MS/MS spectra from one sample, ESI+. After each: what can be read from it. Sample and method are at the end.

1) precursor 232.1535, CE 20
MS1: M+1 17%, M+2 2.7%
85.0285 100 C4H5O2+ (loss of C7H17NO2)
60.0805 43 C3H10N+ (loss of C8H12O4)
58.0659 12 C3H8N+ (loss of C8H14O4)
86.0319 11
43.0543 8 C3H7+ (loss of C8H15NO4)
41.0386 8 C3H5+ (loss of C8H17NO4)
56.0486 8 C3H6N+ (loss of C8H16O4)
71.0488 7 C4H7O+ (loss of C7H15NO3)
173.0828 7
232.1554 6 C11H22NO4+ (precursor)
Result: The ion is C11H22NO4+. Estimated probability 1.00. Eluted at 5.2 min.

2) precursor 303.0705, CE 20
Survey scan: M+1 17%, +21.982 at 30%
127.0384 100 C6H7O3+ (loss of C6H8O6)
43.0178 9 C2H3O+
85.0280 7 C4H5O2+
60.0806 7
45.0337 7 C2H5O+
53.0384 6 C4H5+
225.1128 6
73.0284 6 C3H5O2+
55.0180 4
57.0330 4
Result: Ion C12H15O9+, likely [M+H]+ of C12H14O9; structure open. Estimated probability 0.97. Eluted at 5.2 min.

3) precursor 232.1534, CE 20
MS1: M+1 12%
85.0283 100 C4H5O2+ (loss of C7H17NO2)
60.0807 57 C3H10N+ (loss of C8H12O4)
173.0801 16 C8H13O4+ (loss of C3H9N)
232.1532 15 C11H22NO4+ (precursor)
43.0541 10 C3H7+ (loss of C8H15NO4)
74.0601 5 C3H8NO+ (loss of C8H14O3)
57.0327 3
84.0807 3
126.0892 3
174.0831 3
Result: The ion is C11H22NO4+. Likely class: Fatty Acyls. Estimated probability 1.00. Eluted at 5.2 min.

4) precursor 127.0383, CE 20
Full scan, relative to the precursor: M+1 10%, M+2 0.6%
55.0536 100 C4H7+ (loss of C2O3)
57.0330 66 C3H5O+ (loss of C3H2O2)
43.0177 62 C2H3O+ (loss of C4H4O2)
53.0380 60 C4H5+ (loss of C2H2O3)
40.0173 57
56.0488 48
Result: The ion is C6H7O3+. Estimated probability 0.92. Eluted at 5.2 min.

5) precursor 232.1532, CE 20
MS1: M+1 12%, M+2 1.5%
85.0284 100 C4H5O2+ (loss of C7H17NO2)
60.0804 47 C3H10N+ (loss of C8H12O4)
232.1537 15 C11H22NO4+ (precursor)
173.0814 10
43.0543 8 C3H7+ (loss of C8H15NO4)
71.0487 5 C4H7O+ (loss of C7H15NO3)
74.0606 3
41.0385 3 C3H5+ (loss of C8H17NO4)
144.1015 3 C7H14NO2+ (loss of C4H8O2)
57.0328 3 C3H5O+ (loss of C8H17NO3)
Result: C11H22NO4, seen as [M]+: CAR 4:0. Eluted at 5.3 min.

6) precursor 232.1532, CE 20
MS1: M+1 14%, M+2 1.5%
85.0281 100 C4H5O2+ (loss of C7H17NO2)
60.0805 38 C3H10N+ (loss of C8H12O4)
173.0791 11
232.1525 10 C11H22NO4+ (precursor)
43.0541 7 C3H7+ (loss of C8H15NO4)
71.0487 5 C4H7O+ (loss of C7H15NO3)
57.0332 4 C3H5O+ (loss of C8H17NO3)
86.0313 3
144.1003 2
74.0592 2
Result: [M]+ of CAR 4:0, C11H22NO4; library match, given at the level the spectrum supports. The spectrum gives chain length, not branching or attachment site. Eluted at 5.3 min.

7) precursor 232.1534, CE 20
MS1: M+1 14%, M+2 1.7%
85.0281 100 C4H5O2+ (loss of C7H17NO2)
60.0805 40 C3H10N+ (loss of C8H12O4)
232.1538 11 C11H22NO4+ (precursor)
173.0813 10
43.0544 6 C3H7+ (loss of C8H15NO4)
71.0490 5 C4H7O+ (loss of C7H15NO3)
57.0333 4 C3H5O+ (loss of C8H17NO3)
144.1019 3 C7H14NO2+ (loss of C4H8O2)
86.0314 3
41.0389 2 C3H5+ (loss of C8H17NO4)
Result: Lipid CAR 4:0 (C11H22NO4, [M]+), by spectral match. The spectrum gives chain length, not branching or attachment site. Eluted at 5.3 min.

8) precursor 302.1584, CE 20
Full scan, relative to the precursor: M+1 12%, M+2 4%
127.0384 100 C6H7O3+ (loss of C8H17NO3)
302.1591 34 C14H24NO6+ (precursor)
60.0809 30 C3H10N+
85.0279 22 C4H5O2+
43.0175 16 C2H3O+
197.0801 14 C10H13O4+ (loss of C4H11NO2)
225.0750 11 C11H13O5+ (loss of C3H11NO)
57.0337 10 C3H5O+
113.0593 8 C6H9O2+ (loss of C8H15NO4)
71.0481 6 C4H7O+
Result: Ion C14H24NO6+, likely [M+H]+ of C14H23NO6; structure open. Likely class: Fatty Acyls. Estimated probability 0.91. Eluted at 5.3 min.

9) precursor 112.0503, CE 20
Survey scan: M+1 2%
52.0178 100 C3H2N+ (loss of CH4N2O)
42.0334 63 C2H4N+ (loss of C2H2N2O)
43.0289 54
71.9979 45
95.0213 43
44.0151 41
88.8910 10
Result: Ion C4H6N3O+, likely [M+H]+ of C4H5N3O; structure open. Estimated probability 0.95. Eluted at 5.3 min.
Ranked candidates for C4H5N3O [M+H]+: 0.42 Cytosine, N=c1ccnc(O)[nH]1 | 0.58 other

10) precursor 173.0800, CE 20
85.0275 100 C4H5O2+ (loss of C4H8O2)
43.0544 44 C3H7+ (loss of C5H6O4)
41.0387 22 C3H5+ (loss of C5H8O4)
65.0377 12 C5H5+ (loss of C3H8O4)
44.0593 12
130.0653 9
146.0958 7
57.0361 7
51.0232 6 C4H3+ (loss of C4H10O4)
53.0027 6 C3HO+ (loss of C5H12O3)
Result: The ion is C8H13O4+. Possibly formed in the source. Estimated probability 1.00. Eluted at 5.3 min.

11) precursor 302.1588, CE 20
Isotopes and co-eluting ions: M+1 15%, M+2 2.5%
127.0379 100 C6H7O3+ (loss of C8H17NO3)
302.1585 84 C14H24NO6+ (precursor)
60.0807 50 C3H10N+
85.0289 27 C4H5O2+
197.0795 23 C10H13O4+ (loss of C4H11NO2)
113.0590 23 C6H9O2+ (loss of C8H15NO4)
225.0741 18 C11H13O5+ (loss of C3H11NO)
243.0845 16 C11H15O6+ (loss of C3H9N)
57.0328 11 C3H5O+
71.0493 9 C4H7O+
Result: Ion C14H24NO6+, likely [M+H]+ of C14H23NO6; structure open. Estimated probability 0.91. Eluted at 5.3 min.

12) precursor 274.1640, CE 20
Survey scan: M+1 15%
43.0181 100 C2H3O+
274.1650 91 C13H24NO5+ (precursor)
71.0478 83
60.0814 82 C3H10N+
56.0504 76
57.0340 71 C3H5O+
113.0590 65 C6H9O2+ (loss of C7H15NO3)
67.0537 61 C5H7+
216.0961 56
85.0281 54 C4H5O2+ (loss of C9H19NO3)
Result: CAR 6:1;O, C13H23NO5, [M+H]+; acylcarnitine by its class-specific fragments. The places of the oxygens and of any double bond are not determined. Eluted at 5.3 min.

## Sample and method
Organism: Homo sapiens
Mass spectrometer: Bruker TIMS tof MS
Study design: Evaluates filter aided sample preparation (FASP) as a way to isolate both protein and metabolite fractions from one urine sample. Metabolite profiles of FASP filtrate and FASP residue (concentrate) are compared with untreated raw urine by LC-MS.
Extract: FASP residue (concentrate)
Material: urine
Sample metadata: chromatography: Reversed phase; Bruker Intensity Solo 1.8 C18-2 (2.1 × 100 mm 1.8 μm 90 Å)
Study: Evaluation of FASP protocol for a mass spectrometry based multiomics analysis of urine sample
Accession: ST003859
